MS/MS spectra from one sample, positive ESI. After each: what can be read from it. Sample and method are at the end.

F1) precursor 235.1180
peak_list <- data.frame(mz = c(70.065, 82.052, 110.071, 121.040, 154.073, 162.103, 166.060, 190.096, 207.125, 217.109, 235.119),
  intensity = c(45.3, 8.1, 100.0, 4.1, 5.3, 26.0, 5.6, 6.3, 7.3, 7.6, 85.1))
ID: Composition C11H15N4O2+; not identified further. Likely class: Carboxylic acids and derivatives. Estimated probability 1.00. tR 24 s.
Annotated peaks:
- 235.119 C11H15N4O2+ precursor
- 217.109 C11H13N4O+ (H2O lost)
- 207.125 C10H15N4O+ (CO lost)
- 190.096 C10H12N3O+ (CH3NO lost)
- 166.060 C7H8N3O2+ (C4H7N lost)
- 162.103 C9H12N3+ (C2H3NO2 lost)
- 121.040 C6H5N2O+
- 110.071 C5H8N3+
- 70.065 C4H8N+

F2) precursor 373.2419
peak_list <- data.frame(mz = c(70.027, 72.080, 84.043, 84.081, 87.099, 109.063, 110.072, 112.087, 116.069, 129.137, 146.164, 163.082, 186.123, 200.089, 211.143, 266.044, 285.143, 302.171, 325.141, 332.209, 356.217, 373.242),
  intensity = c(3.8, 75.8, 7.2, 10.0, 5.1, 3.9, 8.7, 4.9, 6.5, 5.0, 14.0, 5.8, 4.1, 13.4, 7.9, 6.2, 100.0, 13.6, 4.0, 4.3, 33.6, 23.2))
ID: C17H33N4O5+; most likely C17H32N4O5 as [M+H]+. No structure assigned. Likely class: Carboxylic acids and derivatives. Estimated probability 0.95. tR 26 s.
Annotated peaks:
- 373.242 C17H33N4O5+ precursor
- 356.217 C17H30N3O5+ (NH3 lost)
- 302.171 C13H24N3O5+ (C4H9N lost)
- 285.143 C13H21N2O5+ (C4H12N2 lost)
- 211.143 C11H19N2O2+
- 186.123 C8H16N3O2+
- 163.082 C4H11N4O3+
- 146.164 C7H20N3+
- 129.137 C7H17N2+
- 116.069 C5H10NO2+
- 112.087 C5H10N3+
- 110.072 C5H8N3+
- 84.081 C5H10N+
- 72.080 C4H10N+
Chance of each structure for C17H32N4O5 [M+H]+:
- Kojistatin A, CCC(C)C(NC(=O)C1OC1C(=O)O)C(=O)NCCCCNCCCN, p=19%
- CC(C)CC(NC(=O)C1OC1C(=O)O)C(=O)N(CCCN)CCCCN, p=10%
- CCC(C)C(NC(=O)C1OC1C(=O)O)C(=O)NCCCNCCCCN (in silico), p=6%
- none of these, p=65%

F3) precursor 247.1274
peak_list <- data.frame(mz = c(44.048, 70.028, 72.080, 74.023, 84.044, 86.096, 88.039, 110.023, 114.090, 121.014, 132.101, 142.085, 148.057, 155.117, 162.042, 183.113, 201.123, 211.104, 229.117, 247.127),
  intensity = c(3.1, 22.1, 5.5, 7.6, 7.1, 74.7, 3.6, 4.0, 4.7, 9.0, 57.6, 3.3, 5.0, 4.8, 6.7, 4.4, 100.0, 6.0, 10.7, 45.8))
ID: C10H19N2O5+; most likely C10H18N2O5 as [M+H]+. No structure assigned. Estimated probability 0.97. tR 31 s.
Annotated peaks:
- 247.127 C10H19N2O5+ precursor
- 229.117 C10H17N2O4+ (H2O lost)
- 201.123 C9H17N2O3+ (CH2O2 lost)
- 183.113 C9H15N2O2+ (CH2O2 + H2O lost)
- 155.117 C8H15N2O+ (C2H4O4 lost)
- 132.101 C6H14NO2+
- 121.014 C3H5O5+
- 114.090 C6H12NO+
- 86.096 C5H12N+
- 84.044 C4H6NO+
- 74.023 C2H4NO2+
- 72.080 C4H10N+
- 70.028 C3H4NO+
Chance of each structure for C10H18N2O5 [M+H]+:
- beta-Aspartylleucine, CC(C)CC(NC(=O)CC(N)C(=O)O)C(=O)O, p=43%
- Asp-Ile, CCC(C)C(NC(=O)C(N)CC(=O)O)C(=O)O, p=3%
- none of these, p=54%

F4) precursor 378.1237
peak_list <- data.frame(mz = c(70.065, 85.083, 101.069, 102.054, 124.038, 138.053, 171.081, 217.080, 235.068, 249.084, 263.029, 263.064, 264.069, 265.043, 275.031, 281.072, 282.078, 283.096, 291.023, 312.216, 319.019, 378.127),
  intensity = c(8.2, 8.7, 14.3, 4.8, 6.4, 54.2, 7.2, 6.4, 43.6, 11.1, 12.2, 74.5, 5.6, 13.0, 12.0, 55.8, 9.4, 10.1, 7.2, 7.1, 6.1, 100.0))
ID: C15H21N3NaO7+; most likely C15H21N3O7 as [M+Na]+. No structure assigned. Estimated probability 0.91. tR 41 s.
Annotated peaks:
- 378.127 C15H21N3NaO7+ precursor
- 291.023 C10H8N2NaO7+ (C5H13N lost)
- 281.072 C10H14N2NaO6+ (C5H7NO lost)
- 249.084 C10H14N2NaO4+
- 235.068 C9H12N2NaO4+
- 171.081 C12H11O+
- 102.054 C4H8NO2+
- 70.065 C4H8N+
Chance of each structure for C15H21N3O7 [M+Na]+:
- O=C(O)CCC(NC(=O)C1CCC(=O)N1)C(=O)N1CCCC1C(=O)O (in silico), p=20%
- none of these, p=80%

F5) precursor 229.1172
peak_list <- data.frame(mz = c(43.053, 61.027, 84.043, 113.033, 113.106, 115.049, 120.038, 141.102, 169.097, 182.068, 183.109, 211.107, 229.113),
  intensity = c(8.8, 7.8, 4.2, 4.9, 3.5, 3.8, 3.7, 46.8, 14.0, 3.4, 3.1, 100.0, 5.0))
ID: C10H17N2O4+; most likely C10H16N2O4 as [M+H]+. No structure assigned. Likely class: Carboxylic acids and derivatives. Estimated probability 0.97. tR 45 s.
Annotated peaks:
- 211.107 C10H15N2O3+ (H2O lost)
- 169.097 C8H13N2O2+ (C2H4O2 lost)
- 141.102 C7H13N2O+ (C3H4O3 lost)
- 113.033 C4H5N2O2+
- 84.043 C4H6NO+
- 61.027 C2H5O2+
- 43.053 C3H7+
Chance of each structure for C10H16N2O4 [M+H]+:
- CC(C)CC1NC(=O)C(CC(=O)O)NC1=O, p=43%
- 2-(5-butan-2-yl-3,6-dioxopiperazin-2-yl)acetic acid, CCC(C)C1NC(=O)C(CC(=O)O)NC1=O (in silico), p=3%
- none of these, p=54%

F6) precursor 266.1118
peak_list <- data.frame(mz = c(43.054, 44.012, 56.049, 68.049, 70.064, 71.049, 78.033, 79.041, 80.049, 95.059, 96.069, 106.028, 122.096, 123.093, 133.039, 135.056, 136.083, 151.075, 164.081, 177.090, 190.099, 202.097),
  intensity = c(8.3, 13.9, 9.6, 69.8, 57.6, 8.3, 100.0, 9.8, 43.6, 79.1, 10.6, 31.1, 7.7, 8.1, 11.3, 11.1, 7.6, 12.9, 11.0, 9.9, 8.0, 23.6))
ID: C12H16N3O4+; most likely C12H15N3O4 as [M+H]+. No structure assigned. Estimated probability 0.91. tR 50 s.
Annotated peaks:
- 202.097 C11H12N3O+ (CH2O2 + H2O lost)
- 177.090 C11H13O2+ (CH3N3O2 lost)
- 164.081 C8H10N3O+
- 151.075 C9H11O2+
- 135.056 C7H7N2O+
- 133.039 C7H5N2O+
- 122.096 C8H12N+
- 106.028 C6H4NO+
- 95.059 C5H7N2+
- 80.049 C5H6N+
- 79.041 C2H7O3+
- 78.033 C5H4N+
- 71.049 C4H7O+
- 70.064 C4H8N+
- 68.049 C4H6N+
- 56.049 C3H6N+
- 44.012 CH2NO+
- 43.054 C3H7+
Chance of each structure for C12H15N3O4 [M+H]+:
- CC#Cc1cn(C2CC(O)C(CO)O2)c(=O)nc1N, p=10%
- none of these, p=90%

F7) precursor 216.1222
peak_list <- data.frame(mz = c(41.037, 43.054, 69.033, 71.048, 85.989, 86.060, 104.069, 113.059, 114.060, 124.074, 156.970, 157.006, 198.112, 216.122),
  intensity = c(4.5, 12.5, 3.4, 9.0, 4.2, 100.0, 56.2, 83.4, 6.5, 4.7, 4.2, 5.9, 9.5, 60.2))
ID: C10H18NO4+; most likely C10H17NO4 as [M+H]+. No structure assigned. Likely class: Carboxylic acids and derivatives. Estimated probability 0.91. tR 58 s.
Annotated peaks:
- 216.122 C10H18NO4+ precursor
- 198.112 C10H16NO3+ (H2O lost)
- 124.074 C7H10NO+ (C3H8O3 lost)
- 113.059 C6H9O2+
- 104.069 C4H10NO2+
- 86.060 C4H8NO+
- 71.048 C4H7O+
- 43.054 C3H7+
- 41.037 C3H5+
Chance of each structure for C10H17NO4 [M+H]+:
- Fuscoatramide, CC(=CC(=O)NCCCC(=O)O)CCO, p=22%
- CC(=O)CCCC(=O)NCCCC(=O)O (in silico), p=5%
- none of these, p=73%

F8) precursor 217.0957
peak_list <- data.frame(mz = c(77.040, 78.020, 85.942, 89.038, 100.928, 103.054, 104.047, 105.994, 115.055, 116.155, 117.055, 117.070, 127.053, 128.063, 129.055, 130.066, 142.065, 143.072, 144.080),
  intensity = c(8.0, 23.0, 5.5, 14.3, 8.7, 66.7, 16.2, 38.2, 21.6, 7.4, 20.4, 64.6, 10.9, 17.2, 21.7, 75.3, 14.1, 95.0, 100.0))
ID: C12H13N2O2+; most likely C12H12N2O2 as [M+H]+. No structure assigned. Estimated probability 0.91. tR 63 s.
Annotated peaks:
- 144.080 C10H10N+ (C2H3NO2 lost)
- 142.065 C10H8N+ (C2H5NO2 lost)
- 130.066 C9H8N+ (C3H5NO2 lost)
- 127.053 C10H7+ (C2H6N2O2 lost)
- 117.070 C9H9+
- 115.055 C9H7+
- 103.054 C8H7+
- 89.038 C7H5+

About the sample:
Organism: Penicillium atrosanguineum
Instrument: 6545 Q-TOF LC/MS
Study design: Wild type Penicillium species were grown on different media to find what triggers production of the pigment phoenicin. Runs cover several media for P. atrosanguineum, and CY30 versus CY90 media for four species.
Sample: extract: methanol 1:1; strain: 34669; genotype: wild type; time: 11 days; medium: PDB MP
Title: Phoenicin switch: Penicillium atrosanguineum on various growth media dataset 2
